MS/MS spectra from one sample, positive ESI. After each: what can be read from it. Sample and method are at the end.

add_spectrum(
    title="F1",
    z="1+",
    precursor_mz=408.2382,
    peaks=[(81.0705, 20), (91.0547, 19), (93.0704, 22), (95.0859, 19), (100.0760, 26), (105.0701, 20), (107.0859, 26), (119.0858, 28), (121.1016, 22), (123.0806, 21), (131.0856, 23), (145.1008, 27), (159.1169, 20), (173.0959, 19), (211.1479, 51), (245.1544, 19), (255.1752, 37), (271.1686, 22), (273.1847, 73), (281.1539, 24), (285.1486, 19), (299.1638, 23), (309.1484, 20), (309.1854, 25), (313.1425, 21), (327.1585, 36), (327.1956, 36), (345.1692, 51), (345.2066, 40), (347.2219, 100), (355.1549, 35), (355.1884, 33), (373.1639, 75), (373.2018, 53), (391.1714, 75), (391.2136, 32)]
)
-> Composition C22H34NO6+; not identified further. Elutes at 7.4 min.
Peak assignments: 81.0705 C6H9+; 91.0547 C7H7+; 93.0704 C7H9+; 95.0859 C7H11+; 105.0701 C8H9+; 107.0859 C8H11+; 119.0858 C9H11+; 123.0806 C8H11O+; 131.0856 C10H11+; 159.1169 C12H15+; 173.0959 C12H13O+; 211.1479 C16H19+; 245.1544 C16H21O2+; 255.1752 C18H23O+; 281.1539 C19H21O2+; 309.1854 C21H25O2+ loss of CH9NO4; 327.1956 C21H27O3+ loss of CH7NO3; 345.2066 C21H29O4+ loss of CH5NO2; 347.2219 C21H31O4+ loss of CH3NO2; 373.2018 C22H29O5+ loss of H2O + NH3; 391.2136 C22H31O6+ loss of NH3

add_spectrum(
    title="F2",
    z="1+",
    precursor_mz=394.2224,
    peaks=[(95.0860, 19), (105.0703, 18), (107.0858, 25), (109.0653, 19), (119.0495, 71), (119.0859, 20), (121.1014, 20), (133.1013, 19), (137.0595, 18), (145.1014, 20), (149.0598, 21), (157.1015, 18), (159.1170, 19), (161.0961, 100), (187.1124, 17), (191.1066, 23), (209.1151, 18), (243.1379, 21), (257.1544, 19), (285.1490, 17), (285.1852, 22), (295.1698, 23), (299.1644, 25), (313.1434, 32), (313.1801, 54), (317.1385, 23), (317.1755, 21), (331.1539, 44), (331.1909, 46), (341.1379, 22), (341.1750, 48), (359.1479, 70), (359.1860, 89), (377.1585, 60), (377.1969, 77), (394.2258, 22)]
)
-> C21H32NO6+; most likely C21H28O6 as [M+NH4]+. No structure assigned. Elutes at 7.5 min.
Peak assignments: 95.0860 C7H11+; 105.0703 C8H9+; 107.0858 C8H11+; 109.0653 C7H9O+; 119.0495 C8H7O+; 119.0859 C9H11+; 137.0595 C8H9O2+; 149.0598 C9H9O2+; 159.1170 C12H15+; 187.1124 C13H15O+; 191.1066 C12H15O2+; 243.1379 C16H19O2+; 257.1544 C17H21O2+; 285.1490 C18H21O3+; 285.1852 C19H25O2+; 295.1698 C20H23O2+ loss of CH9NO4; 299.1644 C19H23O3+ loss of C2H9NO3; 313.1434 C19H21O4+ loss of C2H11NO2; 313.1801 C20H25O3+ loss of CH7NO3; 317.1385 C18H21O5+ loss of C3H11NO; 317.1755 C19H25O4+ loss of C2H7NO2; 331.1909 C20H27O4+ loss of CH5NO2; 341.1750 C21H25O4+ loss of 2 H2O + NH3; 359.1860 C21H27O5+ loss of H2O + NH3; 377.1969 C21H29O6+ loss of NH3; 394.2258 C21H32NO6+ precursor

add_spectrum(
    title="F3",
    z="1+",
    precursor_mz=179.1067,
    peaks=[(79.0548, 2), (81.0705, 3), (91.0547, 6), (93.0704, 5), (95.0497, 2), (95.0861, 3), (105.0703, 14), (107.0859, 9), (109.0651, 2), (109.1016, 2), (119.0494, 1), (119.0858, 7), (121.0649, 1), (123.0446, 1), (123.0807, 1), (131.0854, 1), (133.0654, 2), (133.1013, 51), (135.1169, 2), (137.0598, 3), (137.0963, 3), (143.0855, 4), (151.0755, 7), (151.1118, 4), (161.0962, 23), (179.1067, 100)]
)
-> C11H15O2+; most likely C11H14O2 as [M+H]+. No structure assigned. Elutes at 7.3 min.
Candidates, with the chance of each: Loliolide, CC1(C)CC(O)CC2(C)OC(=O)C=C12 as [M+H-H2O]+, p=19%; 4a,7-dimethyl-6,8a-dihydro-5H-chromen-2-one, CC1=CC2OC(=O)C=CC2(C)CC1 as [M+H]+, p=4%; not listed, p=77%
Peak assignments: 81.0705 C6H9+ loss of C5H6O2; 91.0547 C7H7+ loss of C4H8O2; 93.0704 C7H9+ loss of C4H6O2; 95.0861 C7H11+ loss of C4H4O2; 105.0703 C8H9+ loss of C3H6O2; 107.0859 C8H11+ loss of C3H4O2; 119.0858 C9H11+ loss of C2H4O2; 137.0598 C8H9O2+ loss of C3H6; 137.0963 C9H13O+ loss of C2H2O; 143.0855 C11H11+ loss of 2 H2O; 151.0755 C9H11O2+ loss of C2H4; 151.1118 C10H15O+ loss of CO; 179.1067 C11H15O2+ precursor

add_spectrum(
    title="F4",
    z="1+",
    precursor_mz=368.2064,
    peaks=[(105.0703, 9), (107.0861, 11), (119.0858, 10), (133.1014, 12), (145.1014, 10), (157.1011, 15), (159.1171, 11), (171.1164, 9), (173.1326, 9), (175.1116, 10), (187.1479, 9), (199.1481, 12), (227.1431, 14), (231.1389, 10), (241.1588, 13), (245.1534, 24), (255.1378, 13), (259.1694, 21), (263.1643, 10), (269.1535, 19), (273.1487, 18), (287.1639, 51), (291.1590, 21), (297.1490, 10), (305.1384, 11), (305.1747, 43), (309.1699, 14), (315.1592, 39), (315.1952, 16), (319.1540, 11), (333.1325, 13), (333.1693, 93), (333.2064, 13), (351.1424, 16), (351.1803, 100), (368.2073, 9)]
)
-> C19H30NO6+; most likely C19H26O6 as [M+NH4]+. No structure assigned. Elutes at 7.5 min.
Peak assignments: 105.0703 C8H9+; 107.0861 C8H11+; 119.0858 C9H11+; 159.1171 C12H15+; 171.1164 C13H15+; 173.1326 C13H17+; 175.1116 C12H15O+; 187.1479 C14H19+; 199.1481 C15H19+; 227.1431 C16H19O+; 231.1389 C15H19O2+; 241.1588 C17H21O+; 245.1534 C16H21O2+; 255.1378 C17H19O2+; 259.1694 C17H23O2+; 263.1643 C16H23O3+; 269.1535 C18H21O2+ loss of CH9NO4; 273.1487 C17H21O3+ loss of C2H9NO3; 297.1490 C19H21O3+ loss of H9NO3; 305.1384 C17H21O5+ loss of C2H9NO; 305.1747 C18H25O4+ loss of CH5NO2; 309.1699 C17H25O5+ loss of C2H5NO; 315.1592 C19H23O4+ loss of 2 H2O + NH3; 319.1540 C18H23O5+ loss of CH7NO; 351.1803 C19H27O6+ loss of NH3; 368.2073 C19H30NO6+ precursor

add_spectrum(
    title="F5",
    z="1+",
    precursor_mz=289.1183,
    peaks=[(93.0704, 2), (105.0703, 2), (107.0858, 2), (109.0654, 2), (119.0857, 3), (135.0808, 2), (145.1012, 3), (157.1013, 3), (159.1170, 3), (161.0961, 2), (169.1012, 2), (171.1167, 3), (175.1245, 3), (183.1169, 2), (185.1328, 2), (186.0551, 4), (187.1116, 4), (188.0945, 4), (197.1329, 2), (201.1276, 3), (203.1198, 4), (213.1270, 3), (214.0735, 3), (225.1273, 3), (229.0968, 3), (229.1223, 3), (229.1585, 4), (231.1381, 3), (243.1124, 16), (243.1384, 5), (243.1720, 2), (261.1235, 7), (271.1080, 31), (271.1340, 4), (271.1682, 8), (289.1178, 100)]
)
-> C15H17N2O4+; most likely C15H16N2O4 as [M+H]+. No structure assigned. Elutes at 7.6 min.
Peak assignments: 93.0704 C7H9+; 105.0703 C8H9+; 107.0858 C8H11+; 109.0654 C7H9O+; 119.0857 C9H11+; 135.0808 C9H11O+; 159.1170 C12H15+; 169.1012 C13H13+; 171.1167 C13H15+; 175.1245 C11H15N2+; 183.1169 C14H15+; 185.1328 C14H17+; 186.0551 C11H8NO2+; 187.1116 C13H15O+; 188.0945 C11H12N2O+•; 201.1276 C14H17O+ loss of CN2O3; 261.1235 C14H17N2O3+ loss of CO; 271.1080 C15H15N2O3+ loss of H2O; 289.1178 C15H17N2O4+ precursor

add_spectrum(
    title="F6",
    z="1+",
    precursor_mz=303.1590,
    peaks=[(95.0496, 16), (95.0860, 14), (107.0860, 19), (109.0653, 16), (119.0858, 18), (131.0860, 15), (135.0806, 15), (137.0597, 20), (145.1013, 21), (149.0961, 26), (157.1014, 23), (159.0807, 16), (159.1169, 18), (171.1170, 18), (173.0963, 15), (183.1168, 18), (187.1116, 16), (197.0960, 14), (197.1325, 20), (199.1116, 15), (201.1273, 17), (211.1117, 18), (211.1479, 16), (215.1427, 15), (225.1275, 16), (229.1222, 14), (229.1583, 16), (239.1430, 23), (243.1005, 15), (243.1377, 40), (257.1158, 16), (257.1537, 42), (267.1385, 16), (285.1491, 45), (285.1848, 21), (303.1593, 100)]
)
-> Composition C18H23O4+; not identified further. Elutes at 7.4 min.
Peak assignments: 95.0496 C6H7O+; 95.0860 C7H11+; 107.0860 C8H11+; 109.0653 C7H9O+; 119.0858 C9H11+; 131.0860 C10H11+; 135.0806 C9H11O+; 137.0597 C8H9O2+; 149.0961 C10H13O+; 159.0807 C11H11O+; 159.1169 C12H15+; 171.1170 C13H15+; 173.0963 C12H13O+; 183.1168 C14H15+; 187.1116 C13H15O+; 197.0960 C14H13O+; 197.1325 C15H17+; 199.1116 C14H15O+; 201.1273 C14H17O+; 211.1117 C15H15O+ loss of C3H8O3; 211.1479 C16H19+ loss of C2H4O4; 215.1427 C15H19O+ loss of C3H4O3; 225.1275 C16H17O+ loss of C2H6O3; 229.1222 C15H17O2+ loss of C3H6O2; 239.1430 C17H19O+ loss of CH2O2 + H2O; 243.1377 C16H19O2+ loss of C2H4O2; 257.1537 C17H21O2+ loss of CH2O2; 267.1385 C18H19O2+ loss of 2 H2O; 285.1491 C18H21O3+ loss of H2O; 303.1593 C18H23O4+ precursor

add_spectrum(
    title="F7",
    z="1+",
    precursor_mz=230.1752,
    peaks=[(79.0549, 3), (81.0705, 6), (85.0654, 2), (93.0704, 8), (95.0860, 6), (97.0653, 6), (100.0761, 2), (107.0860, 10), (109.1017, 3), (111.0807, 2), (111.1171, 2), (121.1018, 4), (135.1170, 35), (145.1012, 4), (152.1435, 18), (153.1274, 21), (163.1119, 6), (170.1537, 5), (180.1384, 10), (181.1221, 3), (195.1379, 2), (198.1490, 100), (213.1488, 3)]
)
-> C12H24NO3+; most likely C12H23NO3 as [M+H]+. No structure assigned. Class: Fatty Acyls. Elutes at 7.5 min.
Peak assignments: 81.0705 C6H9+; 93.0704 C7H9+; 95.0860 C7H11+; 97.0653 C6H9O+; 107.0860 C8H11+; 135.1170 C10H15+ loss of C2H9NO3; 152.1435 C10H18N+ loss of C2H6O3; 153.1274 C10H17O+ loss of C2H7NO2; 163.1119 C11H15O+ loss of CH9NO2; 170.1537 C10H20NO+ loss of C2H4O2; 180.1384 C11H18NO+ loss of CH6O2; 198.1490 C11H20NO2+ loss of CH4O

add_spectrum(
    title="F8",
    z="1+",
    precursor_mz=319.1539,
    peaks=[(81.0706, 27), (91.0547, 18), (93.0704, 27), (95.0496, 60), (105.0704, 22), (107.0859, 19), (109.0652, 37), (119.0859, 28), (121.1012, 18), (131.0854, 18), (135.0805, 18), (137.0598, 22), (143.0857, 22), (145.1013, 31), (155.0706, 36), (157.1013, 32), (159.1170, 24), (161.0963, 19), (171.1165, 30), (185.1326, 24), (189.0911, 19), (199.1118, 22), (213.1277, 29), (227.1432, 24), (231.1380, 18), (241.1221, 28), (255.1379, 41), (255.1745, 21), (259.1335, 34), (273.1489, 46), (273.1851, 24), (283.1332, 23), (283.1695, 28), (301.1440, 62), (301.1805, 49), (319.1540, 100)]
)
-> Composition C18H23O5+; not identified further. Elutes at 7.6 min.
Peak assignments: 81.0706 C6H9+; 91.0547 C7H7+; 93.0704 C7H9+; 95.0496 C6H7O+; 105.0704 C8H9+; 107.0859 C8H11+; 109.0652 C7H9O+; 119.0859 C9H11+; 131.0854 C10H11+; 135.0805 C9H11O+; 137.0598 C8H9O2+; 143.0857 C11H11+; 155.0706 C8H11O3+; 159.1170 C12H15+; 171.1165 C13H15+; 185.1326 C14H17+; 189.0911 C12H13O2+; 199.1118 C14H15O+; 213.1277 C15H17O+; 227.1432 C16H19O+ loss of C2H4O4; 231.1380 C15H19O2+ loss of C3H4O3; 241.1221 C16H17O2+ loss of C2H6O3; 255.1379 C17H19O2+ loss of CH2O2 + H2O; 259.1335 C16H19O3+ loss of C2H4O2; 273.1489 C17H21O3+ loss of CH2O2; 283.1332 C18H19O3+ loss of 2 H2O; 301.1440 C18H21O4+ loss of H2O; 319.1540 C18H23O5+ precursor

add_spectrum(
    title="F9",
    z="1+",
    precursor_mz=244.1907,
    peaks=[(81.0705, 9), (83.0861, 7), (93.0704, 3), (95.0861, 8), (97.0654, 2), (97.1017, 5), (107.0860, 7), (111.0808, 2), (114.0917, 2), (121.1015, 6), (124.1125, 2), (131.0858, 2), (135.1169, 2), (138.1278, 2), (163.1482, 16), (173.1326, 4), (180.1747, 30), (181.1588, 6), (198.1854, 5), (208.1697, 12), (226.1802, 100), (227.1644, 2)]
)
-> C13H26NO3+; most likely C13H25NO3 as [M+H]+. No structure assigned. Class: Fatty Acyls. Elutes at 7.4 min.
Candidates for C13H25NO3 [M+H]+, with the chance of each: 13-amino-13-oxotridecanoic acid, NC(=O)CCCCCCCCCCCC(=O)O (in silico), p=21%; not listed, p=79%
Peak assignments: 81.0705 C6H9+; 83.0861 C6H11+; 95.0861 C7H11+; 97.1017 C7H13+; 107.0860 C8H11+; 163.1482 C12H19+ loss of CH7NO3; 173.1326 C13H17+ loss of H9NO3; 180.1747 C12H22N+ loss of CH2O2 + H2O; 181.1588 C12H21O+ loss of CH5NO2; 198.1854 C12H24NO+ loss of CH2O2; 208.1697 C13H22NO+ loss of 2 H2O; 226.1802 C13H24NO2+ loss of H2O

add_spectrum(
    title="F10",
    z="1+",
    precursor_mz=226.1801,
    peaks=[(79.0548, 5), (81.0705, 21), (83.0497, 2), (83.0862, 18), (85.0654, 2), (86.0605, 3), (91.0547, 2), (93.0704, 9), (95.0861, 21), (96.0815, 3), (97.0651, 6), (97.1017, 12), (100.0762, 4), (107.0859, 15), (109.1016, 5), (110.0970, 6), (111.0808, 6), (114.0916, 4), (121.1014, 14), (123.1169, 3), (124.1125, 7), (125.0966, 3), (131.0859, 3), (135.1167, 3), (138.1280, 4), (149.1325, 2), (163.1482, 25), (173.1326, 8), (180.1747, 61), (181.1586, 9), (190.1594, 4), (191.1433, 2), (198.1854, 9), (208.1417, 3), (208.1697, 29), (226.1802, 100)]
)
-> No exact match. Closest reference: Brassylic acid, O=C(O)CCCCCCCCCCCC(=O)O ([M+H-H2O]+ 227.1642), shifted by -0.9840 (+HN -O). Ion formula C13H24NO2+. Reads as O replaced by NH (such as acid to amide). The scaffold is a hypothesis. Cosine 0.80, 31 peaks. Co-elutes with F9, which gives this ion as a fragment: possibly formed in the source. Elutes at 7.4 min.
Peak assignments: 79.0548 C6H7+; 81.0705 C6H9+; 83.0497 C5H7O+; 83.0862 C6H11+; 85.0654 C5H9O+; 91.0547 C7H7+; 93.0704 C7H9+; 95.0861 C7H11+; 96.0815 C6H10N+; 97.0651 C6H9O+; 97.1017 C7H13+; 100.0762 C5H10NO+; 107.0859 C8H11+; 109.1016 C8H13+; 110.0970 C7H12N+; 111.0808 C7H11O+; 114.0916 C6H12NO+; 123.1169 C9H15+; 124.1125 C8H14N+; 125.0966 C8H13O+; 131.0859 C10H11+ loss of C3H13NO2; 135.1167 C10H15+ loss of C3H9NO2; 138.1280 C9H16N+ loss of C4H8O2; 149.1325 C11H17+ loss of C2H7NO2; 163.1482 C12H19+ loss of CH5NO2; 173.1326 C13H17+ loss of 2 H2O + NH3; 180.1747 C12H22N+ loss of CH2O2; 181.1586 C12H21O+ loss of CH3NO; 190.1594 C13H20N+ loss of 2 H2O; 191.1433 C13H19O+ loss of H2O + NH3; 208.1697 C13H22NO+ loss of H2O; 226.1802 C13H24NO2+ precursor

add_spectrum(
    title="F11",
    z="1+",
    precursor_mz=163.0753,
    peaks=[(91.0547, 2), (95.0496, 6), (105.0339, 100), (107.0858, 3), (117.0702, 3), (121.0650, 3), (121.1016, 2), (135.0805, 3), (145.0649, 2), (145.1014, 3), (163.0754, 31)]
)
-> Composition C10H11O2+; not identified further. Elutes at 7.5 min.
Peak assignments: 95.0496 C6H7O+ loss of C4H4O; 105.0339 C7H5O+ loss of C3H6O; 163.0754 C10H11O2+ precursor

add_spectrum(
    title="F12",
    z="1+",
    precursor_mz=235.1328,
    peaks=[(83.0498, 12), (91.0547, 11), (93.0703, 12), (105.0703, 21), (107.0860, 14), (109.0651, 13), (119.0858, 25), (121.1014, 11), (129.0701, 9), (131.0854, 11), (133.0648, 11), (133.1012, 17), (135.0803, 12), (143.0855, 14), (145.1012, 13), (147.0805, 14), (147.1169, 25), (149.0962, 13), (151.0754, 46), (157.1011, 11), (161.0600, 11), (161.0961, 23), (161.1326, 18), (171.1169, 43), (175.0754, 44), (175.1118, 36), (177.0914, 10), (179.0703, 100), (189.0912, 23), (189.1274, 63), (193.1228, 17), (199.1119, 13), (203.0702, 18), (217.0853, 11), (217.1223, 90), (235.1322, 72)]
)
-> Composition C14H19O3+; not identified further. Elutes at 7.5 min.
Peak assignments: 83.0498 C5H7O+; 91.0547 C7H7+; 93.0703 C7H9+; 105.0703 C8H9+; 107.0860 C8H11+; 109.0651 C7H9O+; 119.0858 C9H11+; 129.0701 C10H9+; 131.0854 C10H11+; 133.0648 C9H9O+; 135.0803 C9H11O+; 143.0855 C11H11+ loss of C3H8O3; 147.0805 C10H11O+ loss of C4H8O2; 147.1169 C11H15+ loss of C3H4O3; 149.0962 C10H13O+ loss of C4H6O2; 151.0754 C9H11O2+ loss of C5H8O; 161.0600 C10H9O2+ loss of C4H10O; 161.1326 C12H17+ loss of C2H2O3; 171.1169 C13H15+ loss of CH2O2 + H2O; 175.0754 C11H11O2+ loss of C3H8O; 175.1118 C12H15O+ loss of C2H4O2; 177.0914 C11H13O2+ loss of C3H6O; 179.0703 C10H11O3+ loss of C4H8; 189.0912 C12H13O2+ loss of C2H6O; 189.1274 C13H17O+ loss of CH2O2; 193.1228 C12H17O2+ loss of C2H2O; 199.1119 C14H15O+ loss of 2 H2O; 217.1223 C14H17O2+ loss of H2O; 235.1322 C14H19O3+ precursor

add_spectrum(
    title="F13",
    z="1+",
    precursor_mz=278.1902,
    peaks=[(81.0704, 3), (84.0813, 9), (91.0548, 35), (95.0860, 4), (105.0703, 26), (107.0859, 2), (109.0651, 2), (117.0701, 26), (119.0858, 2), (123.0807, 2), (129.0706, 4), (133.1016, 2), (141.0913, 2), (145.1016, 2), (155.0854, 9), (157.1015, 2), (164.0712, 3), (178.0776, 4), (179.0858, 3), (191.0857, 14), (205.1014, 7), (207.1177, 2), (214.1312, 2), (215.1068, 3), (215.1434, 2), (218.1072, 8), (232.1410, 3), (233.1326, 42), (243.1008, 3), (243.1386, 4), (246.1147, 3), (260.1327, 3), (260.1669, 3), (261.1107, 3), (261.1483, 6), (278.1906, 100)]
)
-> Composition C20H24N+; not identified further. Class: Dibenzocycloheptenes. Elutes at 7.6 min.
Peak assignments: 81.0704 C6H9+; 84.0813 C5H10N+; 91.0548 C7H7+; 95.0860 C7H11+; 105.0703 C8H9+; 107.0859 C8H11+; 117.0701 C9H9+; 119.0858 C9H11+; 129.0706 C10H9+; 155.0854 C12H11+; 179.0858 C14H11+ loss of C6H13N; 191.0857 C15H11+ loss of C5H13N; 205.1014 C16H13+ loss of C4H11N; 207.1177 C16H15+ loss of C4H9N; 233.1326 C18H17+ loss of C2H7N; 278.1906 C20H24N+ precursor

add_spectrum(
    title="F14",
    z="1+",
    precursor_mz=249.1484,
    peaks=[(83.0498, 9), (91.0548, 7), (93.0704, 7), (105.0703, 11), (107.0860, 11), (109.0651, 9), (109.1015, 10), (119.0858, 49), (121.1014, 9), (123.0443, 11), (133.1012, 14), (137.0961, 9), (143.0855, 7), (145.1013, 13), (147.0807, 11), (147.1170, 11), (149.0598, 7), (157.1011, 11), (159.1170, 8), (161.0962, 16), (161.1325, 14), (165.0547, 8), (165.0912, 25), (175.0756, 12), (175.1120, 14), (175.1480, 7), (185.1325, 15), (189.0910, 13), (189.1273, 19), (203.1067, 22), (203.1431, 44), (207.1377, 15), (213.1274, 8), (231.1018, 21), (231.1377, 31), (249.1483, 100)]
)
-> C15H21O3+; most likely C15H20O3 as [M+H]+. No structure assigned. Elutes at 7.5 min.
Peak assignments: 83.0498 C5H7O+; 91.0548 C7H7+; 93.0704 C7H9+; 105.0703 C8H9+; 107.0860 C8H11+; 109.0651 C7H9O+; 109.1015 C8H13+; 119.0858 C9H11+; 123.0443 C7H7O2+; 137.0961 C9H13O+; 143.0855 C11H11+; 147.0807 C10H11O+; 147.1170 C11H15+; 149.0598 C9H9O2+; 159.1170 C12H15+ loss of C3H6O3; 161.1325 C12H17+ loss of C3H4O3; 165.0547 C9H9O3+ loss of C6H12; 165.0912 C10H13O2+ loss of C5H8O; 175.0756 C11H11O2+ loss of C4H10O; 175.1120 C12H15O+ loss of C3H6O2; 175.1480 C13H19+ loss of C2H2O3; 185.1325 C14H17+ loss of CH2O2 + H2O; 189.0910 C12H13O2+ loss of C3H8O; 189.1273 C13H17O+ loss of C2H4O2; 203.1067 C13H15O2+ loss of C2H6O; 203.1431 C14H19O+ loss of CH2O2; 207.1377 C13H19O2+ loss of C2H2O; 213.1274 C15H17O+ loss of 2 H2O; 231.1377 C15H19O2+ loss of H2O; 249.1483 C15H21O3+ precursor

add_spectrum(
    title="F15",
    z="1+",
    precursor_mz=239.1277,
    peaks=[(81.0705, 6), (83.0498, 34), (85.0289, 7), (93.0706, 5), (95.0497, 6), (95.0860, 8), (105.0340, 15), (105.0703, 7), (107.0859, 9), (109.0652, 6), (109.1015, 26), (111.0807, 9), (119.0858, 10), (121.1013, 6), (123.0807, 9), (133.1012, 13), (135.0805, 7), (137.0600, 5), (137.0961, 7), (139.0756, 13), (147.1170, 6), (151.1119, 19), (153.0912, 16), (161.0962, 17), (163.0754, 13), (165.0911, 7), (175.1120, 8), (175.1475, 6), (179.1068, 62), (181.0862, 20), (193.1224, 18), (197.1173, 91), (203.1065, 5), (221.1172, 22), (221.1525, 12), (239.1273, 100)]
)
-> C13H19O4+; most likely C13H18O4 as [M+H]+. No structure assigned. Elutes at 7.6 min.
Peak assignments: 81.0705 C6H9+; 83.0498 C5H7O+; 85.0289 C4H5O2+; 93.0706 C7H9+; 95.0497 C6H7O+; 95.0860 C7H11+; 105.0340 C7H5O+; 105.0703 C8H9+; 107.0859 C8H11+; 109.0652 C7H9O+; 109.1015 C8H13+; 111.0807 C7H11O+; 119.0858 C9H11+; 123.0807 C8H11O+; 135.0805 C9H11O+; 137.0600 C8H9O2+; 137.0961 C9H13O+; 139.0756 C8H11O2+; 147.1170 C11H15+ loss of C2H4O4; 151.1119 C10H15O+ loss of C3H4O3; 153.0912 C9H13O2+ loss of C4H6O2; 163.0754 C10H11O2+ loss of C3H8O2; 165.0911 C10H13O2+ loss of C3H6O2; 175.1120 C12H15O+ loss of CH2O2 + H2O; 179.1068 C11H15O2+ loss of C2H4O2; 181.0862 C10H13O3+ loss of C3H6O; 193.1224 C12H17O2+ loss of CH2O2; 197.1173 C11H17O3+ loss of C2H2O; 203.1065 C13H15O2+ loss of 2 H2O; 221.1172 C13H17O3+ loss of H2O; 239.1273 C13H19O4+ precursor

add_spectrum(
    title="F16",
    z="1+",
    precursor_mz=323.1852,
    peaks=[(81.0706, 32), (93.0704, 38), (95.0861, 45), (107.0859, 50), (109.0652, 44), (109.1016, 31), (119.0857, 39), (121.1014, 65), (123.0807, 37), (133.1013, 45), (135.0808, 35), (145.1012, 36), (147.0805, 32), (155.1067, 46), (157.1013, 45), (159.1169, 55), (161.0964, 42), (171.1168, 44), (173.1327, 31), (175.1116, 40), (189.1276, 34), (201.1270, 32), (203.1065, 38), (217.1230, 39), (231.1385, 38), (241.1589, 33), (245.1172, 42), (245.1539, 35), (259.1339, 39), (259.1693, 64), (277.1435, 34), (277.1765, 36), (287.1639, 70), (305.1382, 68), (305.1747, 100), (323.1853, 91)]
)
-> Composition C18H27O5+; not identified further. Elutes at 7.4 min.
Peak assignments: 81.0706 C6H9+; 93.0704 C7H9+; 95.0861 C7H11+; 107.0859 C8H11+; 109.0652 C7H9O+; 109.1016 C8H13+; 119.0857 C9H11+; 123.0807 C8H11O+; 135.0808 C9H11O+; 147.0805 C10H11O+; 155.1067 C9H15O2+; 159.1169 C12H15+; 171.1168 C13H15+; 173.1327 C13H17+; 175.1116 C12H15O+; 189.1276 C13H17O+; 203.1065 C13H15O2+; 217.1230 C14H17O2+; 231.1385 C15H19O2+ loss of C3H8O3; 241.1589 C17H21O+ loss of CH6O4; 245.1172 C15H17O3+ loss of C3H10O2; 245.1539 C16H21O2+ loss of C2H6O3; 259.1339 C16H19O3+ loss of C2H8O2; 259.1693 C17H23O2+ loss of CH2O2 + H2O; 277.1435 C16H21O4+ loss of C2H6O; 305.1747 C18H25O4+ loss of H2O; 323.1853 C18H27O5+ precursor

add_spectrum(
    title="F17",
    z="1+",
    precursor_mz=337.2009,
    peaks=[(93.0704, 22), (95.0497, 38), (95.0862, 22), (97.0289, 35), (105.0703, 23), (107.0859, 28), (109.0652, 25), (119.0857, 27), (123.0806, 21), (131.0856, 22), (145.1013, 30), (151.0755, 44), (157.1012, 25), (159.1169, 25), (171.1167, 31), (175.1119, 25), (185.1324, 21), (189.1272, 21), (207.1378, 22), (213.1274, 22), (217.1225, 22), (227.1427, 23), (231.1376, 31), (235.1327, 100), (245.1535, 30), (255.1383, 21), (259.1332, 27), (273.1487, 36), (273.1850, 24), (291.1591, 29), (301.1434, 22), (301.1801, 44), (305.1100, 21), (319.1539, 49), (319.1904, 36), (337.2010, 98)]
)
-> Composition C19H29O5+; not identified further. Elutes at 7.5 min.
Peak assignments: 93.0704 C7H9+; 95.0497 C6H7O+; 95.0862 C7H11+; 97.0289 C5H5O2+; 105.0703 C8H9+; 107.0859 C8H11+; 109.0652 C7H9O+; 119.0857 C9H11+; 123.0806 C8H11O+; 131.0856 C10H11+; 151.0755 C9H11O2+; 159.1169 C12H15+; 171.1167 C13H15+; 175.1119 C12H15O+; 185.1324 C14H17+; 189.1272 C13H17O+; 207.1378 C13H19O2+; 217.1225 C14H17O2+; 235.1327 C14H19O3+; 245.1535 C16H21O2+ loss of C3H8O3; 255.1383 C17H19O2+ loss of C2H10O3; 259.1332 C16H19O3+ loss of C3H10O2; 273.1487 C17H21O3+ loss of C2H8O2; 273.1850 C18H25O2+ loss of CH2O2 + H2O; 291.1591 C17H23O4+ loss of C2H6O; 301.1801 C19H25O3+ loss of 2 H2O; 319.1904 C19H27O4+ loss of H2O; 337.2010 C19H29O5+ precursor

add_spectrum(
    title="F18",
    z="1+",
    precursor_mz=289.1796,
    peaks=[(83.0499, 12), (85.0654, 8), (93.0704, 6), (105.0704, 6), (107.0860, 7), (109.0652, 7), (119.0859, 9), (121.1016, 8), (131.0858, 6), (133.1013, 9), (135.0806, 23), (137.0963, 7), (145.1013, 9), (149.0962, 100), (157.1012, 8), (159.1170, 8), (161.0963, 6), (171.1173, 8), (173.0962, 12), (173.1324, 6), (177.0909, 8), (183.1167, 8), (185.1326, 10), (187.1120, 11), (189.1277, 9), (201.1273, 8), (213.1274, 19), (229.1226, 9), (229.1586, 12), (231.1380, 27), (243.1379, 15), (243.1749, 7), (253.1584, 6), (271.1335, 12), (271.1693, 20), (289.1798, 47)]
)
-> Composition C18H25O3+; not identified further. Elutes at 7.5 min.
Peak assignments: 83.0499 C5H7O+; 85.0654 C5H9O+; 93.0704 C7H9+; 105.0704 C8H9+; 107.0860 C8H11+; 109.0652 C7H9O+; 119.0859 C9H11+; 131.0858 C10H11+; 135.0806 C9H11O+; 137.0963 C9H13O+; 149.0962 C10H13O+; 159.1170 C12H15+; 171.1173 C13H15+; 173.0962 C12H13O+; 173.1324 C13H17+; 177.0909 C11H13O2+; 183.1167 C14H15+; 185.1326 C14H17+; 187.1120 C13H15O+; 189.1277 C13H17O+; 201.1273 C14H17O+ loss of C4H8O2; 213.1274 C15H17O+ loss of C3H8O2; 229.1226 C15H17O2+ loss of C3H8O; 229.1586 C16H21O+ loss of C2H4O2; 231.1380 C15H19O2+ loss of C3H6O; 243.1379 C16H19O2+ loss of C2H6O; 243.1749 C17H23O+ loss of CH2O2; 271.1693 C18H23O2+ loss of H2O; 289.1798 C18H25O3+ precursor

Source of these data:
Source given for the study: environmental samples
Acquired on: Q Exactive
Study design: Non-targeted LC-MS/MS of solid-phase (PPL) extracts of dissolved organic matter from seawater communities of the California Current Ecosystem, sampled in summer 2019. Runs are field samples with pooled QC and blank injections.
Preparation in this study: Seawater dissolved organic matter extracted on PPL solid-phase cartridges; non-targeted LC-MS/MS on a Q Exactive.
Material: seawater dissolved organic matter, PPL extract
Extract: PPL solid-phase extraction
Setting: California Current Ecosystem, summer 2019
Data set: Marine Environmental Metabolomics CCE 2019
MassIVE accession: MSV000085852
